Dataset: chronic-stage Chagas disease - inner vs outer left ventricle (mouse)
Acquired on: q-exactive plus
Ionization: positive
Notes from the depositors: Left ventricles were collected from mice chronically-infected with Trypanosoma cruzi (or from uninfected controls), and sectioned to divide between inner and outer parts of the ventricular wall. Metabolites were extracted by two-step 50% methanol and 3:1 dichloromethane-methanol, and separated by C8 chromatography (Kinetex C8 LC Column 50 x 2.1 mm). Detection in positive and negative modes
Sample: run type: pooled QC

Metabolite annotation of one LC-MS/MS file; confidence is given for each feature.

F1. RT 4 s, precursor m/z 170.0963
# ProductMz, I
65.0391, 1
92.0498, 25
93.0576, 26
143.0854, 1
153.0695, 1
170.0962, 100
Composition C12H12N+; not identified further.

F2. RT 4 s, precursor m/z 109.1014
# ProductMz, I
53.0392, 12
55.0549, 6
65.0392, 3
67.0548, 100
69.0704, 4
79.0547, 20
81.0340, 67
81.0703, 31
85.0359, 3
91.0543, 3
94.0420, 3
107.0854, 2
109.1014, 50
Composition C8H13+; not identified further.

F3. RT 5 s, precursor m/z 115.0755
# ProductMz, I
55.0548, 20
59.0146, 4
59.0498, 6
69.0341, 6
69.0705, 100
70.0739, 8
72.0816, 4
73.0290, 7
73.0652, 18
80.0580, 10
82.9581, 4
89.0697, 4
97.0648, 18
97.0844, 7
Likely formula C6H10O2 ([M+H]+, ion C6H11O2+).

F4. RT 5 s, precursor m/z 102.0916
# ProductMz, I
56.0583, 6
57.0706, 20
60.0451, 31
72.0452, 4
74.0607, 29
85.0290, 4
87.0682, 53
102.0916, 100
Composition C5H12NO+; not identified further.

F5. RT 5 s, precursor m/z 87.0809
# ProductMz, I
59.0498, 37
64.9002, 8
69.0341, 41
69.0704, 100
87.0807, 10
Likely formula C5H10O ([M+H]+, ion C5H11O+). Likely class: Organooxygen compounds.
Candidates for C5H10O [M+H]+, with the chance of each: 0.36 2-methyl-3-buten-2-ol, C=CC(C)(C)O | 0.08 Cyclopentanol, OC1CCCC1 | 0.03 2-Pentanone, CCCC(C)=O | 0.03 Isovaleraldehyde, CC(C)CC=O | 0.03 2-methylbutanal, CCC(C)C=O | 0.47 something else

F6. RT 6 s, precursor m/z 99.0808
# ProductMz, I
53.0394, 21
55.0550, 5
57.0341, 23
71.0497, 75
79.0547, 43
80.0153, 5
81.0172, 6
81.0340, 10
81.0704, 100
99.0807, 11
Likely formula C6H10O ([M+H]+, ion C6H11O+). Likely class: Organooxygen compounds.
Candidates for C6H10O [M+H]+, with the chance of each: 0.32 hexenal, CCCC=CC=O | 0.13 Cyclohexanone, O=C1CCCCC1 | 0.04 4-hexen-3-one, CC=CC(=O)CC | 0.51 something else

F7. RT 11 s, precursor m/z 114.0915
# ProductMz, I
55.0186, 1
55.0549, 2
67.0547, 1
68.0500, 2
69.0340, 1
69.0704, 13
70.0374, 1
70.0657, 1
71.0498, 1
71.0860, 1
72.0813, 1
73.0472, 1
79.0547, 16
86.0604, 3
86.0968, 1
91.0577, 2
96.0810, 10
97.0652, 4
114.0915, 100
Composition C6H12NO+; not identified further.

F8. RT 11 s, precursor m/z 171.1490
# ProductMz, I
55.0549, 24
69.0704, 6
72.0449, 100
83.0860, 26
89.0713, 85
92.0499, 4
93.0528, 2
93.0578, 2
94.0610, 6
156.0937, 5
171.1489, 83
Likely formula C9H18N2O ([M+H]+, ion C9H19N2O+).
Candidates for C9H18N2O [M+H]+, with the chance of each: 0.50 3-Cyclohexyl-1,1-dimethylurea, CN(C)C(=O)NC1CCCCC1 | 0.50 something else

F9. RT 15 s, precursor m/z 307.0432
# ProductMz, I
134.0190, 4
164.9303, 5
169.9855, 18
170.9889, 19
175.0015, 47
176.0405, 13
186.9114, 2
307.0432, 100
Unassigned.

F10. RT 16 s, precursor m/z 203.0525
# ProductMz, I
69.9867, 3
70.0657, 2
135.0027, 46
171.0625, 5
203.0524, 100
No annotation.

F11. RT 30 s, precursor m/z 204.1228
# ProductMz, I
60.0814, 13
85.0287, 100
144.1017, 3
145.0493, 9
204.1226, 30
Composition C9H18NO4+; not identified further.

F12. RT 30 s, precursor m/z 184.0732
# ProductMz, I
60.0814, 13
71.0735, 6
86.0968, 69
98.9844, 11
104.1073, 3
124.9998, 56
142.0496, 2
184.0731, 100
[M]+ of Phosphocholine (C5H15NO4P); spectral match. C[N+](C)(C)CCOP(=O)(O)O

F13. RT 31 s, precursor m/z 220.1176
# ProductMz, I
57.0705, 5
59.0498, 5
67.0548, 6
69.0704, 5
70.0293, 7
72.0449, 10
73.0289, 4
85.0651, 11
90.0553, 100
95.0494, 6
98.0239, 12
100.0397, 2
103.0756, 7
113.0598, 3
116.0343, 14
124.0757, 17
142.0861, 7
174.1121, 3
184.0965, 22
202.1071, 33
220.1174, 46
[M+H]+ of pantothenic acid (C9H17NO5); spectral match. CC(C)(CO)C(O)C(=O)NCCC(=O)O

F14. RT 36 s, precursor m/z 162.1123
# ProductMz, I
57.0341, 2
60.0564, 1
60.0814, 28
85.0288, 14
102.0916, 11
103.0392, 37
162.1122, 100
Composition C7H16NO3+; not identified further. Likely class: Organonitrogen compounds.

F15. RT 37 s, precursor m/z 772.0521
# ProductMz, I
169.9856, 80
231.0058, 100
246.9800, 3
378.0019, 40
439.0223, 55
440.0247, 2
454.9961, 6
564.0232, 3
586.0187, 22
No confident match or formula.

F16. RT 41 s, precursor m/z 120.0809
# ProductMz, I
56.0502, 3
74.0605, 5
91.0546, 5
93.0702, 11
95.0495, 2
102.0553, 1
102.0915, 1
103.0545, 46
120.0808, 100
Phenylethanolamine, C8H11NO, [M+H-H2O]+, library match (level 2). SMILES NCC(O)c1ccccc1

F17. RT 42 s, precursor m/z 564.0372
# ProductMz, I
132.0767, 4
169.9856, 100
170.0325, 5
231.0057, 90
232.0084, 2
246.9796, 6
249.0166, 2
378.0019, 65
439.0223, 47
Unknown.

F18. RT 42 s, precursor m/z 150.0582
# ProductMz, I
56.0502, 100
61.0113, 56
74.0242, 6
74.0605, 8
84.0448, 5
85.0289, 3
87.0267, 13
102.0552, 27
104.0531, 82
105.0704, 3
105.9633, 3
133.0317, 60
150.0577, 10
Methionine, C5H11NO2S, [M+H]+, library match (level 2). SMILES CSCCC(N)C(=O)O A positional isomer or stereoisomer could give the same spectrum.

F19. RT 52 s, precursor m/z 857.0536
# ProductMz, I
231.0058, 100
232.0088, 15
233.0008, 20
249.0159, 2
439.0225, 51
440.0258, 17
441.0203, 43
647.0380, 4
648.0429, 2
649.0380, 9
Not annotated.

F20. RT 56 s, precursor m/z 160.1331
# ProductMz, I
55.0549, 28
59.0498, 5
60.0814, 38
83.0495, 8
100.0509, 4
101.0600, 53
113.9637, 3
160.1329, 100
Composition C8H18NO2+; not identified further.
